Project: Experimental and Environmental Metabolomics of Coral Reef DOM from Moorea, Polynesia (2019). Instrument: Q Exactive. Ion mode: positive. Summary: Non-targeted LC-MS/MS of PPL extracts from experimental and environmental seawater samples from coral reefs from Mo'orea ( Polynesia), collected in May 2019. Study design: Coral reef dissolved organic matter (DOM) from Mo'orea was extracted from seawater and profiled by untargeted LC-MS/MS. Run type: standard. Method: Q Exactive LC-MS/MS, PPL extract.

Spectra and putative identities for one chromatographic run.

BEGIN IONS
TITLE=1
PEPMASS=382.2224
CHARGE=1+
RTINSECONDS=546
81.070 169 C6H9+
85.065 186 C5H9O+
91.054 187 C7H7+
99.081 999 C6H11O+
101.060 594 C5H9O2+
133.101 161 C10H13+
151.075 200 C9H11O2+
199.076 194 C13H11O2+ loss of C7H21NO4
231.102 178
259.169 181 C17H23O2+ loss of C3H9NO4
269.154 239 C18H21O2+ loss of C2H11NO4
273.149 201 C17H21O3+ loss of C3H11NO3
275.128 864
287.165 366 C18H23O3+ loss of C2H9NO3
301.180 163 C19H25O3+ loss of CH7NO3
305.175 218 C18H25O4+ loss of C2H7NO2
315.159 350 C19H23O4+ loss of CH9NO2
319.191 194 C19H27O4+ loss of CH5NO2
329.175 180 C20H25O4+ loss of 2 H2O + NH3
333.170 469 C19H25O5+ loss of CH7NO
347.186 669 C20H27O5+ loss of H2O + NH3
365.197 525 C20H29O6+ loss of NH3
END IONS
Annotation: Ion C20H32NO6+, likely [M+NH4]+ of C20H28O6; structure open. Confidence 0.99.

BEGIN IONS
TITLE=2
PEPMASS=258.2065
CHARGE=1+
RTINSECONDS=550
79.054 122 C6H7+ loss of C8H21NO3
81.070 447 C6H9+ loss of C8H19NO3
83.086 223 C6H11+ loss of C8H17NO3
93.070 199 C7H9+ loss of C7H19NO3
95.085 373 C7H11+ loss of C7H17NO3
97.065 124 C6H9O+ loss of C8H19NO2
97.101 208 C7H13+ loss of C7H15NO3
107.085 346 C8H11+ loss of C6H17NO3
109.101 91 C8H13+ loss of C6H15NO3
111.080 110 C7H11O+ loss of C7H17NO2
121.101 249 C9H13+ loss of C5H15NO3
124.112 86 C8H14N+ loss of C6H14O3
131.085 95 C10H11+ loss of C4H17NO3
135.117 67 C10H15+ loss of C4H13NO3
163.148 661 C12H19+ loss of C2H9NO3
173.132 252 C13H17+ loss of CH11NO3
180.175 999 C12H22N+ loss of C2H6O3
181.158 225 C12H21O+ loss of C2H7NO2
190.159 61 C13H20N+ loss of CH8O3
198.185 73 C12H24NO+ loss of C2H4O2
208.169 352 C13H22NO+ loss of CH6O2
226.180 788 C13H24NO2+ loss of CH4O
END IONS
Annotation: The ion is C14H28NO3+. Likely class: Fatty Acyls. Confidence 1.00.

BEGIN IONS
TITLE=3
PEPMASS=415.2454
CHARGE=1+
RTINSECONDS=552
81.070 106 C6H9+
83.086 301 C6H11+
98.984 563 H4O4P+
101.096 347 C6H13O+
117.091 40 C6H13O2+
125.000 258 C2H6O4P+
143.010 950 C2H8O5P+
155.011 68 C3H8O5P+
169.026 42 C4H10O5P+
187.037 40 C4H12O6P+
197.057 170 C6H14O5P+
199.073 999 C6H16O5P+
225.089 72 C8H18O5P+ loss of C10H22O3
243.099 957 C8H20O6P+ loss of C10H20O2
297.146 492 C12H26O6P+ loss of C6H14O2
299.162 282 C12H28O6P+ loss of C6H12O2
315.157 161 C12H28O7P+ loss of C6H12O
343.188 183 C14H32O7P+ loss of C4H8O
397.236 133 C18H38O7P+ loss of H2O
415.249 163 C18H40O8P+ (precursor)
END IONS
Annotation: Level 2: C18H39O8P | [M+H]+ | CCCCOCCOP(=O)(OCCOCCCC)OCCOCCC(C)O

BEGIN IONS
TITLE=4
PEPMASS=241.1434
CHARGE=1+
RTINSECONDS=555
81.070 208 C6H9+ loss of C7H12O4
83.049 209 C5H7O+ loss of C8H14O3
93.070 217 C7H9+ loss of C6H12O4
95.086 206 C7H11+ loss of C6H10O4
107.086 312 C8H11+ loss of C5H10O4
109.101 235 C8H13+ loss of C5H8O4
111.044 657 C6H7O2+ loss of C7H14O2
111.080 220 C7H11O+ loss of C6H10O3
121.101 553 C9H13+ loss of C4H8O4
135.117 445 C10H15+ loss of C3H6O4
145.101 272 C11H13+ loss of C2H8O4
147.117 223 C11H15+ loss of C2H6O4
149.096 261 C10H13O+ loss of C3H8O3
153.127 565 C10H17O+ loss of C3H4O3
163.112 999 C11H15O+ loss of C2H6O3
167.070 196 C9H11O3+ loss of C4H10O
167.107 400 C10H15O2+ loss of C3H6O2
181.122 924 C11H17O2+ loss of C2H4O2
191.107 784 C12H15O2+ loss of CH6O2
209.117 404 C12H17O3+ loss of CH4O
223.169 382
227.128 472 C12H19O4+ loss of CH2
END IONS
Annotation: The ion is C13H21O4+. Confidence 0.99.

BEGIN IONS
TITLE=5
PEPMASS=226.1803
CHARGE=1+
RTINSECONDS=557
79.054 64 C6H7+ loss of C7H17NO2
81.070 261 C6H9+ loss of C7H15NO2
83.086 205 C6H11+ loss of C7H13NO2
91.054 128 C7H7+ loss of C6H17NO2
93.070 122 C7H9+ loss of C6H15NO2
95.086 228 C7H11+ loss of C6H13NO2
97.065 59 C6H9O+ loss of C7H15NO
97.101 153 C7H13+ loss of C6H11NO2
100.076 60 C5H10NO+ loss of C8H14O
107.086 189 C8H11+ loss of C5H13NO2
109.101 57 C8H13+ loss of C5H11NO2
111.081 72 C7H11O+ loss of C6H13NO
121.101 178 C9H13+ loss of C4H11NO2
124.112 73 C8H14N+ loss of C5H10O2
138.128 51 C9H16N+ loss of C4H8O2
163.148 336 C12H19+ loss of CH5NO2
173.133 101 C13H17+ loss of 2 H2O + NH3
180.175 670 C12H22N+ loss of CH2O2
181.159 104 C12H21O+ loss of CH3NO
198.186 106
208.170 118 C13H22NO+ loss of H2O
226.180 999 C13H24NO2+ (precursor)
END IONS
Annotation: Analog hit: Brassylic acid | O=C(O)CCCCCCCCCCCC(=O)O | [M+H-H2O]+ | delta -0.9840 | +HN -O. (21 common, 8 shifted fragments) Ion formula C13H24NO2+. Most simply O replaced by NH (such as acid to amide), position undetermined. The formula is firmer than the structure.

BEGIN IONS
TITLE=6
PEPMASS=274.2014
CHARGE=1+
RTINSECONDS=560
95.086 90 C7H11+ loss of C7H17NO4
107.086 69 C8H11+ loss of C6H17NO4
109.101 79 C8H13+ loss of C6H15NO4
113.060 183 C6H9O2+ loss of C8H19NO2
119.086 76 C9H11+ loss of C5H17NO4
121.101 210 C9H13+ loss of C5H15NO4
123.117 123 C9H15+ loss of C5H13NO4
137.096 76 C9H13O+ loss of C5H15NO3
151.148 82 C11H19+ loss of C3H9NO4
161.133 421 C12H17+ loss of C2H11NO4
179.143 999 C12H19O+ loss of C2H9NO3
179.177 58
189.127 67 C13H17O+ loss of CH11NO3
197.154 344 C12H21O2+ loss of C2H7NO2
203.180 74
207.138 773 C13H19O2+ loss of CH9NO2
211.170 95 C13H23O2+ loss of CH5NO2
221.190 106
225.149 130 C13H21O3+ loss of CH7NO
239.164 174 C14H23O3+ loss of H2O + NH3
243.159 505 C13H23O4+ loss of CH5N
257.175 217 C14H25O4+ loss of NH3
END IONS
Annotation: The ion is C14H28NO4+. Confidence 1.00.

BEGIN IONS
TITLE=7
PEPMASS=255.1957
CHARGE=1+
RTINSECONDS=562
83.086 111 C6H11+ loss of C9H16O3
85.065 123 C5H9O+ loss of C10H18O2
95.086 319 C7H11+ loss of C8H16O3
107.086 421 C8H11+ loss of C7H16O3
109.101 630 C8H13+ loss of C7H14O3
111.080 137 C7H11O+ loss of C8H16O2
113.060 180 C6H9O2+ loss of C9H18O
121.101 440 C9H13+ loss of C6H14O3
123.117 125 C9H15+ loss of C6H12O3
135.117 293 C10H15+ loss of C5H12O3
137.096 240 C9H13O+ loss of C6H14O2
151.112 206 C10H15O+ loss of C5H12O2
161.133 279 C12H17+ loss of C3H10O3
163.148 116 C12H19+ loss of C3H8O3
175.148 143 C13H19+ loss of C2H8O3
177.128 217 C12H17O+ loss of C3H10O2
177.164 286 C13H21+ loss of C2H6O3
179.143 289 C12H19O+ loss of C3H8O2
191.179 738 C14H23+ loss of CH2O2 + H2O
201.164 135 C15H21+ loss of 3 H2O
219.174 455 C15H23O+ loss of 2 H2O
237.185 999 C15H25O2+ loss of H2O
END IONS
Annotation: The ion is C15H27O3+. Confidence 1.00.

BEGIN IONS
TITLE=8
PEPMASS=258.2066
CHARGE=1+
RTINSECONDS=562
81.070 110 C6H9+ loss of C8H19NO3
83.086 76 C6H11+ loss of C8H17NO3
95.086 115 C7H11+ loss of C7H17NO3
107.086 103 C8H11+ loss of C6H17NO3
121.101 129 C9H13+ loss of C5H15NO3
133.101 72 C10H13+ loss of C4H15NO3
135.117 69 C10H15+ loss of C4H13NO3
162.136 79
163.112 218 C11H15O+ loss of C3H13NO2
163.148 240 C12H19+ loss of C2H9NO3
167.107 197
173.133 86 C13H17+ loss of CH11NO3
180.147 107
180.175 236 C12H22N+ loss of C2H6O3
181.159 108 C12H21O+ loss of C2H7NO2
205.159 86 C14H21O+ loss of 2 H2O + NH3
208.141 147
208.170 85 C13H22NO+ loss of CH6O2
223.169 365 C14H23O2+ loss of H2O + NH3
226.180 999 C13H24NO2+ loss of CH4O
241.143 163
241.180 148 C14H25O3+ loss of NH3
END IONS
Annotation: The ion is C14H28NO3+. Confidence 1.00.

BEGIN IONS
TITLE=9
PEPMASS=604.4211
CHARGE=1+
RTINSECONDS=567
79.054 68 C6H7+
81.070 80 C6H9+
91.054 67 C7H7+
93.070 116 C7H9+
95.049 74 C6H7O+
95.086 74 C7H11+
96.044 134 C5H6NO+
105.070 114 C8H9+
107.086 96 C8H11+
109.065 73 C7H9O+
111.044 66 C6H7O2+
119.086 100 C9H11+
121.101 66 C9H13+
128.071 310 C6H10NO2+
131.086 84 C10H11+
133.101 84 C10H13+
135.081 68 C9H11O+
145.101 89 C11H13+
159.117 59 C12H15+
554.385 89 C34H52NO5+ loss of CH6O2
572.395 999 C34H54NO6+ loss of CH4O
604.423 900 C35H58NO7+ (precursor)
END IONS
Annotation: The ion is C35H58NO7+. Confidence 0.99.

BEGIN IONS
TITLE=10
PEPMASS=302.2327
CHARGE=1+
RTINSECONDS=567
81.070 157 C6H9+
95.086 553 C7H11+
107.086 207 C8H11+ loss of C8H21NO4
109.101 402 C8H13+ loss of C8H19NO4
111.080 314 C7H11O+ loss of C9H21NO3
119.086 191 C9H11+ loss of C7H21NO4
121.101 203 C9H13+ loss of C7H19NO4
123.080 162 C8H11O+ loss of C8H21NO3
133.101 204 C10H13+ loss of C6H19NO4
149.133 175 C11H17+ loss of C5H15NO4
175.096 202 C8H15O4+ loss of C8H17N
177.127 195
183.102 255
189.112 145 C9H17O4+ loss of C7H15N
189.164 999 C14H21+ loss of C2H11NO4
193.122 205
207.174 159 C14H23O+ loss of C2H9NO3
217.159 153 C15H21O+ loss of CH11NO3
221.118 152
229.107 620
235.169 422 C15H23O2+ loss of CH9NO2
253.180 455 C15H25O3+ loss of CH7NO
END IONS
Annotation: Ion C16H32NO4+, likely [M+NH4]+ of C16H28O4; structure open. Confidence 0.99.

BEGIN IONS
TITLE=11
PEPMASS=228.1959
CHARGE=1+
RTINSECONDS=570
81.070 403 C6H9+ loss of C7H17NO2
83.086 347 C6H11+ loss of C7H15NO2
93.070 125 C7H9+ loss of C6H17NO2
95.086 999 C7H11+ loss of C6H15NO2
97.065 79 C6H9O+ loss of C7H17NO
97.101 268 C7H13+ loss of C6H13NO2
105.070 74 C8H9+ loss of C5H17NO2
107.085 77 C8H11+ loss of C5H15NO2
109.101 605 C8H13+ loss of C5H13NO2
111.080 107 C7H11O+ loss of C6H15NO
119.086 185 C9H11+ loss of C4H15NO2
123.117 84 C9H15+ loss of C4H11NO2
133.101 206 C10H13+ loss of C3H13NO2
135.117 78 C10H15+ loss of C3H11NO2
137.096 85
147.117 124 C11H15+ loss of C2H11NO2
149.133 80 C11H17+ loss of C2H9NO2
151.148 118 C11H19+ loss of C2H7NO2
175.148 716 C13H19+ loss of 2 H2O + NH3
193.159 295 C13H21O+ loss of H2O + NH3
211.169 105 C13H23O2+ loss of NH3
228.196 140 C13H26NO2+ (precursor)
END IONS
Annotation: The ion is C13H26NO2+. Likely class: Fatty Acyls. Confidence 1.00.

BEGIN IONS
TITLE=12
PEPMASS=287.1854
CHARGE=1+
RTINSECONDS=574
81.070 112 C6H9+
93.070 90 C7H9+ loss of C8H18O5
95.086 95 C7H11+ loss of C8H16O5
97.065 131 C6H9O+ loss of C9H18O4
107.085 76 C8H11+ loss of C7H16O5
109.101 106 C8H13+ loss of C7H14O5
113.060 107 C6H9O2+ loss of C9H18O3
125.060 105 C7H9O2+ loss of C8H18O3
135.117 118 C10H15+ loss of C5H12O5
145.101 95 C11H13+ loss of C4H14O5
153.127 571 C10H17O+ loss of C5H10O4
159.117 146 C12H15+ loss of C3H12O5
163.112 116
169.101 77 C13H13+ loss of C2H14O5
177.127 313 C12H17O+ loss of C3H10O4
187.112 183 C13H15O+ loss of C2H12O4
195.138 156 C12H19O2+ loss of C3H8O3
205.122 490 C13H17O2+ loss of C2H10O3
223.133 485 C13H19O3+ loss of C2H8O2
229.123 140
241.143 999 C13H21O4+ loss of C2H6O
255.159 77 C14H23O4+ loss of CH4O
END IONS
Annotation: Ion C15H27O5+, likely [M+H]+ of C15H26O5; structure open. Confidence 0.99.
